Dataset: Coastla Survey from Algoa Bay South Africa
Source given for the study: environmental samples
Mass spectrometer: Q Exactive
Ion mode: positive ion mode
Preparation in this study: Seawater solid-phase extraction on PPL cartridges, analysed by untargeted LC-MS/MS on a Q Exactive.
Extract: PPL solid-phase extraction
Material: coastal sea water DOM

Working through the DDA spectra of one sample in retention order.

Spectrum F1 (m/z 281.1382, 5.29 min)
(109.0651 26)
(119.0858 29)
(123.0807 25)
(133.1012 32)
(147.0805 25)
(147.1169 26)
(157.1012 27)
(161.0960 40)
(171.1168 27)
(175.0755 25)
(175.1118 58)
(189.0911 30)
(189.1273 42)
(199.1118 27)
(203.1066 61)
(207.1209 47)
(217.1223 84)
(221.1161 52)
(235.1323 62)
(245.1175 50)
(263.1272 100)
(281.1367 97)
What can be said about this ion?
C15H20O5, [M+H]+: CC1C(=O)OC2C1CCC1(C)C(=O)C(=O)C(O)C(C)C21 or an isomer (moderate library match).
Peak assignments: m/z 109.0651 C7H9O+; m/z 119.0858 C9H11+; m/z 123.0807 C8H11O+; m/z 147.0805 C10H11O+; m/z 147.1169 C11H15+; m/z 157.1012 C12H13+; m/z 161.0960 C11H13O+; m/z 171.1168 C13H15+; m/z 175.0755 C11H11O2+; m/z 175.1118 C12H15O+; m/z 189.0911 C12H13O2+ loss of C3H8O3; m/z 189.1273 C13H17O+ loss of C2H4O4; m/z 199.1118 C14H15O+ loss of CH6O4; m/z 217.1223 C14H17O2+ loss of CH2O2 + H2O; m/z 235.1323 C14H19O3+ loss of CH2O2; m/z 245.1175 C15H17O3+ loss of 2 H2O; m/z 263.1272 C15H19O4+ loss of H2O; m/z 281.1367 C15H21O5+ precursor

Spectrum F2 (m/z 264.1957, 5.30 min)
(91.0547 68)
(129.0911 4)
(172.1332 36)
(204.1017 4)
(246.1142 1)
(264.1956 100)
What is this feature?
C16H26NO2+; most likely C16H26NO2 as [M]+. No structure assigned.
Peak assignments: m/z 91.0547 C7H7+; m/z 129.0911 C7H13O2+; m/z 172.1332 C9H18NO2+ loss of C7H8; m/z 264.1956 C16H26NO2+ precursor
Possible structures (probability): COC(=O)CCCCC[N+](C)(C)Cc1ccccc1 as [M]+ (in silico) (0.21); methyl 6-[benzyl(ethyl)amino]hexanoate, CCN(CCCCCC(=O)OC)Cc1ccccc1 as [M+H]+ (0.09); something else (0.70)

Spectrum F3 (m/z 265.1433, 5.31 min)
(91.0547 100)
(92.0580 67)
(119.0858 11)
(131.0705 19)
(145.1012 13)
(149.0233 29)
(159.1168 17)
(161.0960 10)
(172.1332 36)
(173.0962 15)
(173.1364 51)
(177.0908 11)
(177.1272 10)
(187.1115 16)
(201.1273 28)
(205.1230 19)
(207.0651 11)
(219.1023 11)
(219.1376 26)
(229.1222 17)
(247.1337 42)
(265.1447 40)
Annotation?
C15H21O4+; most likely C15H20O4 as [M+H]+. No structure assigned.
Peak assignments: m/z 91.0547 C7H7+; m/z 119.0858 C9H11+; m/z 131.0705 C6H11O3+; m/z 145.1012 C11H13+; m/z 149.0233 C8H5O3+; m/z 159.1168 C12H15+; m/z 161.0960 C11H13O+; m/z 173.0962 C12H13O+ loss of C3H8O3; m/z 177.0908 C11H13O2+ loss of C4H8O2; m/z 177.1272 C12H17O+ loss of C3H4O3; m/z 187.1115 C13H15O+ loss of C2H6O3; m/z 201.1273 C14H17O+ loss of CH2O2 + H2O; m/z 205.1230 C13H17O2+ loss of C2H4O2; m/z 207.0651 C11H11O4+ loss of C4H10; m/z 219.1023 C13H15O3+ loss of C2H6O; m/z 219.1376 C14H19O2+ loss of CH2O2; m/z 229.1222 C15H17O2+ loss of 2 H2O; m/z 247.1337 C15H19O3+ loss of H2O; m/z 265.1447 C15H21O4+ precursor

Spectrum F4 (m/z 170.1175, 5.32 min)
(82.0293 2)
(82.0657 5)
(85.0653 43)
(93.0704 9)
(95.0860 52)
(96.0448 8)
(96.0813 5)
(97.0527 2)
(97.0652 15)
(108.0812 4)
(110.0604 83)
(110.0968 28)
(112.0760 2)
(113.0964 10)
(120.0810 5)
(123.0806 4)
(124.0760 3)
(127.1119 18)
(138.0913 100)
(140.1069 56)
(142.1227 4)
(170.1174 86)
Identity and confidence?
The ion is C9H16NO2+.
Peak assignments: m/z 82.0657 C5H8N+ loss of C4H8O2; m/z 85.0653 C5H9O+ loss of C4H7NO; m/z 93.0704 C7H9+ loss of C2H7NO2; m/z 95.0860 C7H11+ loss of C2H5NO2; m/z 96.0448 C5H6NO+ loss of C4H10O; m/z 96.0813 C6H10N+ loss of C3H6O2; m/z 97.0652 C6H9O+ loss of C3H7NO; m/z 108.0812 C7H10N+ loss of C2H6O2; m/z 110.0604 C6H8NO+ loss of C3H8O; m/z 110.0968 C7H12N+ loss of C2H4O2; m/z 113.0964 C7H13O+ loss of C2H3NO; m/z 120.0810 C8H10N+ loss of CH6O2; m/z 127.1119 C8H15O+ loss of HNCO; m/z 138.0913 C8H12NO+ loss of CH4O; m/z 140.1069 C8H14NO+ loss of CH2O; m/z 142.1227 C8H16NO+ loss of CO; m/z 170.1174 C9H16NO2+ precursor

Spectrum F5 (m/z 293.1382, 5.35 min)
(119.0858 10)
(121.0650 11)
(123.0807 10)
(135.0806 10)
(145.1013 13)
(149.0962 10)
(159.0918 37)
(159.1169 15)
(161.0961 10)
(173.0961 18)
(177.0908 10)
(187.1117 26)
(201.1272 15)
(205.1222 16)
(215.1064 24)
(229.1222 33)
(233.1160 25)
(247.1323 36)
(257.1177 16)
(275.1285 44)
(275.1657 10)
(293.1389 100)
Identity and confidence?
The ion is C16H21O5+.
Peak assignments: m/z 119.0858 C9H11+; m/z 121.0650 C8H9O+; m/z 123.0807 C8H11O+; m/z 145.1013 C11H13+; m/z 149.0962 C10H13O+; m/z 159.1169 C12H15+; m/z 173.0961 C12H13O+; m/z 177.0908 C11H13O2+; m/z 187.1117 C13H15O+; m/z 201.1272 C14H17O+ loss of C2H4O4; m/z 205.1222 C13H17O2+ loss of C3H4O3; m/z 215.1064 C14H15O2+ loss of C2H6O3; m/z 229.1222 C15H17O2+ loss of CH2O2 + H2O; m/z 247.1323 C15H19O3+ loss of CH2O2; m/z 257.1177 C16H17O3+ loss of 2 H2O; m/z 275.1285 C16H19O4+ loss of H2O; m/z 293.1389 C16H21O5+ precursor

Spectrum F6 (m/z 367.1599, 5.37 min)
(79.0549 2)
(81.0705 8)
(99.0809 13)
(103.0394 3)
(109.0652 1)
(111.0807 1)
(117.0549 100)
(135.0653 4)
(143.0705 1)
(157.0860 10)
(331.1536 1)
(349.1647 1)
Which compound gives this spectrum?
Level 4: C15H26O10 | [M+H]+.
Peak assignments: m/z 81.0705 C6H9+; m/z 99.0809 C6H11O+; m/z 117.0549 C5H9O3+; m/z 157.0860 C8H13O3+

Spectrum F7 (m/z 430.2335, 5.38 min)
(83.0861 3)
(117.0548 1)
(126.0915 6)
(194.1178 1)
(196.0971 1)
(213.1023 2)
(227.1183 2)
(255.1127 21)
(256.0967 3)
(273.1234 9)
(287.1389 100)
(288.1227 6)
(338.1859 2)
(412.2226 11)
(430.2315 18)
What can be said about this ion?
The ion is C23H32N3O5+.
Peak assignments: m/z 126.0915 C7H12NO+; m/z 255.1127 C15H15N2O2+; m/z 273.1234 C15H17N2O3+; m/z 287.1389 C16H19N2O3+; m/z 288.1227 C16H18NO4+; m/z 412.2226 C23H30N3O4+ loss of H2O; m/z 430.2315 C23H32N3O5+ precursor

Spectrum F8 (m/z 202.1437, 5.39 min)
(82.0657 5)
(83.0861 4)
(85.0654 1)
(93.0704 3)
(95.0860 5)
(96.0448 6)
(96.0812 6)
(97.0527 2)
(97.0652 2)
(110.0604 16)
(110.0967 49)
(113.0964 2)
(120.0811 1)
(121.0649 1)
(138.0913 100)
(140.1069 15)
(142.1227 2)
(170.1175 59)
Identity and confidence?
C10H20NO3+; most likely C10H19NO3 as [M+H]+. No structure assigned.
Peak assignments: m/z 82.0657 C5H8N+; m/z 83.0861 C6H11+; m/z 95.0860 C7H11+; m/z 96.0448 C5H6NO+; m/z 96.0812 C6H10N+; m/z 110.0604 C6H8NO+ loss of C4H12O2; m/z 110.0967 C7H12N+ loss of C3H8O3; m/z 138.0913 C8H12NO+ loss of C2H8O2; m/z 140.1069 C8H14NO+ loss of C2H6O2; m/z 170.1175 C9H16NO2+ loss of CH4O

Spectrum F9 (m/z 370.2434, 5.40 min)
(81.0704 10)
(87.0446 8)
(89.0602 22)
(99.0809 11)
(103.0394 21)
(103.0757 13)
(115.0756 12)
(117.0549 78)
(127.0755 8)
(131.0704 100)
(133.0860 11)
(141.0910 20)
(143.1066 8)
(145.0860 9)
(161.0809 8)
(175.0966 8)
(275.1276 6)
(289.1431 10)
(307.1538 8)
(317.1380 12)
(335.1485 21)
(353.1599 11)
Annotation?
C16H36NO8+; most likely C16H32O8 as [M+NH4]+. No structure assigned.
Peak assignments: m/z 81.0704 C6H9+; m/z 87.0446 C4H7O2+; m/z 89.0602 C4H9O2+; m/z 99.0809 C6H11O+; m/z 103.0394 C4H7O3+; m/z 103.0757 C5H11O2+; m/z 115.0756 C6H11O2+; m/z 117.0549 C5H9O3+; m/z 127.0755 C7H11O2+; m/z 131.0704 C6H11O3+; m/z 141.0910 C8H13O2+; m/z 143.1066 C8H15O2+; m/z 145.0860 C7H13O3+; m/z 161.0809 C7H13O4+; m/z 175.0966 C8H15O4+

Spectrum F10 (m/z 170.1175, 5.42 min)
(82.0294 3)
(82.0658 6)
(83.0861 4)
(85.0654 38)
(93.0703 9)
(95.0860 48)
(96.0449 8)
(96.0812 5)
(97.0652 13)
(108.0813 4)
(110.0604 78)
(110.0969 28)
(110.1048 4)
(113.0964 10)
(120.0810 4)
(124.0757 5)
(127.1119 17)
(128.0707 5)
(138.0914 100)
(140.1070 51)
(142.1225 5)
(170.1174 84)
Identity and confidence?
The ion is C9H16NO2+.
Peak assignments: m/z 82.0658 C5H8N+ loss of C4H8O2; m/z 85.0654 C5H9O+ loss of C4H7NO; m/z 93.0703 C7H9+ loss of C2H7NO2; m/z 95.0860 C7H11+ loss of C2H5NO2; m/z 96.0449 C5H6NO+ loss of C4H10O; m/z 96.0812 C6H10N+ loss of C3H6O2; m/z 97.0652 C6H9O+ loss of C3H7NO; m/z 110.0604 C6H8NO+ loss of C3H8O; m/z 110.0969 C7H12N+ loss of C2H4O2; m/z 113.0964 C7H13O+ loss of C2H3NO; m/z 124.0757 C7H10NO+ loss of C2H6O; m/z 127.1119 C8H15O+ loss of HNCO; m/z 128.0707 C6H10NO2+ loss of C3H6; m/z 138.0914 C8H12NO+ loss of CH4O; m/z 140.1070 C8H14NO+ loss of CH2O; m/z 142.1225 C8H16NO+ loss of CO; m/z 170.1174 C9H16NO2+ precursor

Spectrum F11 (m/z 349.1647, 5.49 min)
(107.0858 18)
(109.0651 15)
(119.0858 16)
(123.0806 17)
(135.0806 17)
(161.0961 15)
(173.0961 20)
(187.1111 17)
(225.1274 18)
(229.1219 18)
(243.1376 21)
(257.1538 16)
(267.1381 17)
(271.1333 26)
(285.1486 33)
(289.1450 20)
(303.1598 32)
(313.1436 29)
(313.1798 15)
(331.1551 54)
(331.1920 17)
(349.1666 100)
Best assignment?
C19H25O6+; most likely C19H24O6 as [M+H]+. No structure assigned.
Peak assignments: m/z 107.0858 C8H11+; m/z 109.0651 C7H9O+; m/z 119.0858 C9H11+; m/z 123.0806 C8H11O+; m/z 161.0961 C11H13O+; m/z 173.0961 C12H13O+; m/z 187.1111 C13H15O+; m/z 225.1274 C16H17O+; m/z 229.1219 C15H17O2+; m/z 243.1376 C16H19O2+; m/z 257.1538 C17H21O2+ loss of C2H4O4; m/z 267.1381 C18H19O2+ loss of CH6O4; m/z 271.1333 C17H19O3+ loss of C2H6O3; m/z 285.1486 C18H21O3+ loss of CH2O2 + H2O; m/z 303.1598 C18H23O4+ loss of CH2O2; m/z 313.1436 C19H21O4+ loss of 2 H2O; m/z 331.1551 C19H23O5+ loss of H2O; m/z 349.1666 C19H25O6+ precursor

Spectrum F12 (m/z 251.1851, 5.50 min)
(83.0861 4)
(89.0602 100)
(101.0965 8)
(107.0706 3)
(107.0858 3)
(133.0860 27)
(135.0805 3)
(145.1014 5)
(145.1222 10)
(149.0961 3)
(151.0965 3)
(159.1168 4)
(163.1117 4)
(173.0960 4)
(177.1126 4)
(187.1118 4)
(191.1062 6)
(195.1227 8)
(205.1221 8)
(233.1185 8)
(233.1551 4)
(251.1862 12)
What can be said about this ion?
Tentative: Tetraethyleneglycol monobutyl ether (C12H26O5, [M+H]+), CCCCOCCOCCOCCOCCO, or a close isomer.
Peak assignments: m/z 83.0861 C6H11+; m/z 89.0602 C4H9O2+; m/z 101.0965 C6H13O+; m/z 107.0706 C4H11O3+; m/z 145.1222 C8H17O2+; m/z 151.0965 C6H15O4+; m/z 177.1126 C8H17O4+ loss of C4H10O; m/z 195.1227 C8H19O5+ loss of C4H8; m/z 251.1862 C12H27O5+ precursor

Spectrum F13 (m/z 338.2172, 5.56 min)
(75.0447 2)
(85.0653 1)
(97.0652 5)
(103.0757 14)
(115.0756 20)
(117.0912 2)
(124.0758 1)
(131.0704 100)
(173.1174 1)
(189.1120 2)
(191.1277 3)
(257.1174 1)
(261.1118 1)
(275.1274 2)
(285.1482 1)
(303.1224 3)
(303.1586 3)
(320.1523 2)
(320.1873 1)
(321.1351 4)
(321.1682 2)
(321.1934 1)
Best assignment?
C15H32NO7+; most likely C15H28O7 as [M+NH4]+. No structure assigned.
Peak assignments: m/z 97.0652 C6H9O+; m/z 103.0757 C5H11O2+; m/z 115.0756 C6H11O2+; m/z 131.0704 C6H11O3+

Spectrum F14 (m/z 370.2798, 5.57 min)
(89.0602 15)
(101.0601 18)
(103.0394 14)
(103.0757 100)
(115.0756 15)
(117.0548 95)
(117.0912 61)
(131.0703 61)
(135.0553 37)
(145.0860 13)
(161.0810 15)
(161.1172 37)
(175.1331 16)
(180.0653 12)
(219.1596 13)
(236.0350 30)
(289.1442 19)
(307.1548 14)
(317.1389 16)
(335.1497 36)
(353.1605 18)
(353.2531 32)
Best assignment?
C17H40NO7+; most likely C17H36O7 as [M+NH4]+. No structure assigned.
Peak assignments: m/z 89.0602 C4H9O2+; m/z 101.0601 C5H9O2+; m/z 103.0394 C4H7O3+; m/z 103.0757 C5H11O2+; m/z 115.0756 C6H11O2+; m/z 117.0548 C5H9O3+; m/z 117.0912 C6H13O2+; m/z 131.0703 C6H11O3+; m/z 145.0860 C7H13O3+; m/z 161.0810 C7H13O4+; m/z 161.1172 C8H17O3+; m/z 175.1331 C9H19O3+; m/z 353.2531 C17H37O7+ loss of NH3

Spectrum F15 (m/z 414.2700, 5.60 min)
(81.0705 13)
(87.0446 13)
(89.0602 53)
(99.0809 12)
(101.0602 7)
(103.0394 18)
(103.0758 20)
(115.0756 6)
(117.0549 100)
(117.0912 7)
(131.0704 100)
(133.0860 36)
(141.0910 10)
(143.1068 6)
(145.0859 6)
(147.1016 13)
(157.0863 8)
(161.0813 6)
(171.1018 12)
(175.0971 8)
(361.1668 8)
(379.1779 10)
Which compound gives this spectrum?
C18H40NO9+; most likely C18H36O9 as [M+NH4]+. No structure assigned.
Peak assignments: m/z 81.0705 C6H9+; m/z 87.0446 C4H7O2+; m/z 89.0602 C4H9O2+; m/z 99.0809 C6H11O+; m/z 101.0602 C5H9O2+; m/z 103.0394 C4H7O3+; m/z 103.0758 C5H11O2+; m/z 115.0756 C6H11O2+; m/z 117.0549 C5H9O3+; m/z 117.0912 C6H13O2+; m/z 131.0704 C6H11O3+; m/z 141.0910 C8H13O2+; m/z 143.1068 C8H15O2+; m/z 145.0859 C7H13O3+; m/z 147.1016 C7H15O3+; m/z 157.0863 C8H13O3+; m/z 161.0813 C7H13O4+; m/z 171.1018 C9H15O3+; m/z 175.0971 C8H15O4+
Possible structures for C18H36O9 [M+NH4]+ (probability): COC(=O)COCCOCCOCCOCCOCCOCCOC(C)C (0.19); CCOCCOCCOCCOCCOCCOCCOCCC(=O)OC (0.08); something else (0.73)

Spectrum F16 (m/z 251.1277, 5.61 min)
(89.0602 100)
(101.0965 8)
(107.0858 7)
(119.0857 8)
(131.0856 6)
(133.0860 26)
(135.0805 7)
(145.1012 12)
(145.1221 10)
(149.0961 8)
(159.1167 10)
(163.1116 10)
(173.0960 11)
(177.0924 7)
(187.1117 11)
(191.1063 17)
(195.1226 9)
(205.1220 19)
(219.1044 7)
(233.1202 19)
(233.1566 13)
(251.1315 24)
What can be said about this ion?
C14H19O4+; most likely C14H18O4 as [M+H]+. No structure assigned.
Peak assignments: m/z 101.0965 C6H13O+; m/z 107.0858 C8H11+; m/z 119.0857 C9H11+; m/z 131.0856 C10H11+; m/z 145.1012 C11H13+; m/z 149.0961 C10H13O+; m/z 159.1167 C12H15+ loss of C2H4O4; m/z 163.1116 C11H15O+ loss of C3H4O3; m/z 173.0960 C12H13O+ loss of C2H6O3; m/z 187.1117 C13H15O+ loss of CH2O2 + H2O; m/z 191.1063 C12H15O2+ loss of C2H4O2; m/z 205.1220 C13H17O2+ loss of CH2O2

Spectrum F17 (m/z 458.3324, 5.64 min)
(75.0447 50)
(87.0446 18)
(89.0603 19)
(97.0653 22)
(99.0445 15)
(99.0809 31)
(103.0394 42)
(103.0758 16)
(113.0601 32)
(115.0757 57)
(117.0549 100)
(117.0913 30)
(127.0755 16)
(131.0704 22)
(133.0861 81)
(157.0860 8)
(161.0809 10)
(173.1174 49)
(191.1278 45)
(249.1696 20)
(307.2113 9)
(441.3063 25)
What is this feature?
C21H48NO9+; most likely C21H44O9 as [M+NH4]+. No structure assigned.
Peak assignments: m/z 75.0447 C3H7O2+; m/z 87.0446 C4H7O2+; m/z 89.0603 C4H9O2+; m/z 97.0653 C6H9O+; m/z 99.0445 C5H7O2+; m/z 99.0809 C6H11O+; m/z 103.0394 C4H7O3+; m/z 103.0758 C5H11O2+; m/z 113.0601 C6H9O2+; m/z 115.0757 C6H11O2+; m/z 117.0549 C5H9O3+; m/z 117.0913 C6H13O2+; m/z 127.0755 C7H11O2+; m/z 131.0704 C6H11O3+; m/z 157.0860 C8H13O3+; m/z 161.0809 C7H13O4+; m/z 173.1174 C9H17O3+; m/z 191.1278 C9H19O4+; m/z 249.1696 C12H25O5+; m/z 441.3063 C21H45O9+ loss of NH3

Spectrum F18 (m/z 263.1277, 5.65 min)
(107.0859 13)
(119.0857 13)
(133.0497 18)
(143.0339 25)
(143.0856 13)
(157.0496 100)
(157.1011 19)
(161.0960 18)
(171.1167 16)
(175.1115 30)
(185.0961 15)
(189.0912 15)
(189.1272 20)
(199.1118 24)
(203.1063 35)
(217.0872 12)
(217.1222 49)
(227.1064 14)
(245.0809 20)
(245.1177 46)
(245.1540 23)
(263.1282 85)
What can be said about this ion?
The ion is C15H19O4+.
Peak assignments: m/z 107.0859 C8H11+; m/z 119.0857 C9H11+; m/z 133.0497 C5H9O4+; m/z 143.0339 C6H7O4+; m/z 143.0856 C11H11+; m/z 157.0496 C7H9O4+; m/z 157.1011 C12H13+; m/z 161.0960 C11H13O+; m/z 171.1167 C13H15+ loss of C2H4O4; m/z 175.1115 C12H15O+ loss of C3H4O3; m/z 185.0961 C13H13O+ loss of C2H6O3; m/z 189.0912 C12H13O2+ loss of C3H6O2; m/z 189.1272 C13H17O+ loss of C2H2O3; m/z 199.1118 C14H15O+ loss of CH2O2 + H2O; m/z 203.1063 C13H15O2+ loss of C2H4O2; m/z 217.1222 C14H17O2+ loss of CH2O2; m/z 227.1064 C15H15O2+ loss of 2 H2O; m/z 245.1177 C15H17O3+ loss of H2O; m/z 263.1282 C15H19O4+ precursor

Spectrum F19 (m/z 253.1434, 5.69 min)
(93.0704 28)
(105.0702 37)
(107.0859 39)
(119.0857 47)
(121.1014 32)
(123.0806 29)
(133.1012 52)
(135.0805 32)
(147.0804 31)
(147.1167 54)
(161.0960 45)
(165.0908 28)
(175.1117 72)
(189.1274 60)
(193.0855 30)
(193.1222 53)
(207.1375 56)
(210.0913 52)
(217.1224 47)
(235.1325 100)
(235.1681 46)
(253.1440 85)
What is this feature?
C14H21O4+; most likely C14H20O4 as [M+H]+. No structure assigned.
Peak assignments: m/z 93.0704 C7H9+; m/z 105.0702 C8H9+; m/z 107.0859 C8H11+; m/z 119.0857 C9H11+; m/z 123.0806 C8H11O+; m/z 147.0804 C10H11O+; m/z 147.1167 C11H15+; m/z 161.0960 C11H13O+ loss of C3H8O3; m/z 165.0908 C10H13O2+ loss of C4H8O2; m/z 175.1117 C12H15O+ loss of C2H6O3; m/z 189.1274 C13H17O+ loss of CH2O2 + H2O; m/z 193.0855 C11H13O3+ loss of C3H8O; m/z 193.1222 C12H17O2+ loss of C2H4O2; m/z 207.1375 C13H19O2+ loss of CH2O2; m/z 217.1224 C14H17O2+ loss of 2 H2O; m/z 235.1325 C14H19O3+ loss of H2O; m/z 253.1440 C14H21O4+ precursor

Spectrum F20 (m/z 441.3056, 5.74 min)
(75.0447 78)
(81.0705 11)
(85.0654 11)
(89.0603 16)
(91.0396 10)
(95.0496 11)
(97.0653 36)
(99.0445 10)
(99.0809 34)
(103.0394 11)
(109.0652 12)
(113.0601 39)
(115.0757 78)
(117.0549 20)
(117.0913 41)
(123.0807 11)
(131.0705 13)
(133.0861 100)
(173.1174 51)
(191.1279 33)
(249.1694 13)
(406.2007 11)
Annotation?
C21H45O9+; most likely C21H44O9 as [M+H]+. No structure assigned.
Peak assignments: m/z 75.0447 C3H7O2+; m/z 81.0705 C6H9+; m/z 85.0654 C5H9O+; m/z 89.0603 C4H9O2+; m/z 91.0396 C3H7O3+; m/z 95.0496 C6H7O+; m/z 97.0653 C6H9O+; m/z 99.0445 C5H7O2+; m/z 99.0809 C6H11O+; m/z 103.0394 C4H7O3+; m/z 109.0652 C7H9O+; m/z 113.0601 C6H9O2+; m/z 115.0757 C6H11O2+; m/z 117.0549 C5H9O3+; m/z 117.0913 C6H13O2+; m/z 123.0807 C8H11O+; m/z 131.0705 C6H11O3+; m/z 173.1174 C9H17O3+; m/z 191.1279 C9H19O4+; m/z 249.1694 C12H25O5+

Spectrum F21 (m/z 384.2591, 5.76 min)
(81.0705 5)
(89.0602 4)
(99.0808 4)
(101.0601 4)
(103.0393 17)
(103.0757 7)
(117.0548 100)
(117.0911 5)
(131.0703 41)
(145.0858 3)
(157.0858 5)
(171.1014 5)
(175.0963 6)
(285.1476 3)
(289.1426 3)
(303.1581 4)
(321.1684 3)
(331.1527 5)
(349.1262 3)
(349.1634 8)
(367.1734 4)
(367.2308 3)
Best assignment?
C17H38NO8+; most likely C17H34O8 as [M+NH4]+. No structure assigned.
Peak assignments: m/z 81.0705 C6H9+; m/z 101.0601 C5H9O2+; m/z 103.0393 C4H7O3+; m/z 103.0757 C5H11O2+; m/z 117.0548 C5H9O3+; m/z 117.0911 C6H13O2+; m/z 131.0703 C6H11O3+; m/z 157.0858 C8H13O3+; m/z 171.1014 C9H15O3+; m/z 175.0963 C8H15O4+

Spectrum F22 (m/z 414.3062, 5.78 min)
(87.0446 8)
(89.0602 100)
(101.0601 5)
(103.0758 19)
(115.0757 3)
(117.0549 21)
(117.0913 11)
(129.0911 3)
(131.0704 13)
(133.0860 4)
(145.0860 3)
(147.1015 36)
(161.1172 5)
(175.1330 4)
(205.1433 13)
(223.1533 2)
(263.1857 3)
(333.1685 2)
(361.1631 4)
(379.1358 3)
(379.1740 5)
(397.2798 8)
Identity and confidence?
C19H44NO8+; most likely C19H40O8 as [M+NH4]+. No structure assigned.
Peak assignments: m/z 87.0446 C4H7O2+; m/z 89.0602 C4H9O2+; m/z 101.0601 C5H9O2+; m/z 103.0758 C5H11O2+; m/z 117.0549 C5H9O3+; m/z 117.0913 C6H13O2+; m/z 131.0704 C6H11O3+; m/z 147.1015 C7H15O3+; m/z 161.1172 C8H17O3+; m/z 205.1433 C10H21O4+; m/z 397.2798 C19H41O8+ loss of NH3

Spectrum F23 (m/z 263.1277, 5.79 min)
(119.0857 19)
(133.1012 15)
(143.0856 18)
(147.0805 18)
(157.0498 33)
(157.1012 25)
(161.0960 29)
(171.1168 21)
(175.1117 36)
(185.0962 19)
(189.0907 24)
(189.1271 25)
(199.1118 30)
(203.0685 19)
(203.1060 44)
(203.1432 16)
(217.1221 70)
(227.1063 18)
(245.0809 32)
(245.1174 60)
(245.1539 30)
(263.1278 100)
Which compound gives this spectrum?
The ion is C15H19O4+.
Peak assignments: m/z 119.0857 C9H11+; m/z 143.0856 C11H11+; m/z 147.0805 C10H11O+; m/z 157.0498 C7H9O4+; m/z 157.1012 C12H13+; m/z 161.0960 C11H13O+; m/z 171.1168 C13H15+ loss of C2H4O4; m/z 175.1117 C12H15O+ loss of C3H4O3; m/z 185.0962 C13H13O+ loss of C2H6O3; m/z 189.0907 C12H13O2+ loss of C3H6O2; m/z 189.1271 C13H17O+ loss of C2H2O3; m/z 199.1118 C14H15O+ loss of CH2O2 + H2O; m/z 203.1060 C13H15O2+ loss of C2H4O2; m/z 217.1221 C14H17O2+ loss of CH2O2; m/z 227.1063 C15H15O2+ loss of 2 H2O; m/z 245.1174 C15H17O3+ loss of H2O; m/z 263.1278 C15H19O4+ precursor

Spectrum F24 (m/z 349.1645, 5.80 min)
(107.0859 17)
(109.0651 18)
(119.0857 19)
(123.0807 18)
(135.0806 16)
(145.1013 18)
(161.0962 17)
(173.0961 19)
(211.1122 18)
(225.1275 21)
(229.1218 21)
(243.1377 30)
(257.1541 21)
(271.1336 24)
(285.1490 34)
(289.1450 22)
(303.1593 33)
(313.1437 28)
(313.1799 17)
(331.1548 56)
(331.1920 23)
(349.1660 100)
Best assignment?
C19H25O6+; most likely C19H24O6 as [M+H]+. No structure assigned.
Peak assignments: m/z 107.0859 C8H11+; m/z 109.0651 C7H9O+; m/z 119.0857 C9H11+; m/z 123.0807 C8H11O+; m/z 145.1013 C11H13+; m/z 161.0962 C11H13O+; m/z 173.0961 C12H13O+; m/z 211.1122 C15H15O+; m/z 225.1275 C16H17O+; m/z 229.1218 C15H17O2+; m/z 243.1377 C16H19O2+; m/z 257.1541 C17H21O2+ loss of C2H4O4; m/z 271.1336 C17H19O3+ loss of C2H6O3; m/z 285.1490 C18H21O3+ loss of CH2O2 + H2O; m/z 303.1593 C18H23O4+ loss of CH2O2; m/z 313.1437 C19H21O4+ loss of 2 H2O; m/z 331.1548 C19H23O5+ loss of H2O; m/z 349.1660 C19H25O6+ precursor

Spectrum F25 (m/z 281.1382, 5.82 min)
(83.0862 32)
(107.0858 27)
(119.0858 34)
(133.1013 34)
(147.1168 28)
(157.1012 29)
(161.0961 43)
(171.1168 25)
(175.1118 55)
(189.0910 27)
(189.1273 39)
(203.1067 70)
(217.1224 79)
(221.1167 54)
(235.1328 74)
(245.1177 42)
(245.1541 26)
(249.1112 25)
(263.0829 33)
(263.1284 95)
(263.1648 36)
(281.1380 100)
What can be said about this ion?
Level 3: related to the [M+H-H2O]+ ion of artemisinin, CC1CCC2C(C)C(=O)OC3OC4(C)CCC1C32OO4, with +O (+15.9949 Da). That gives C15H21O5+. The scaffold is a hypothesis.
Peak assignments: m/z 107.0858 C8H11+; m/z 119.0858 C9H11+; m/z 161.0961 C11H13O+; m/z 175.1118 C12H15O+; m/z 189.0910 C12H13O2+ loss of C3H8O3; m/z 189.1273 C13H17O+ loss of C2H4O4; m/z 203.1067 C13H15O2+ loss of C2H6O3; m/z 217.1224 C14H17O2+ loss of CH2O2 + H2O; m/z 221.1167 C13H17O3+ loss of C2H4O2; m/z 235.1328 C14H19O3+ loss of CH2O2; m/z 245.1177 C15H17O3+ loss of 2 H2O; m/z 263.1284 C15H19O4+ loss of H2O; m/z 281.1380 C15H21O5+ precursor
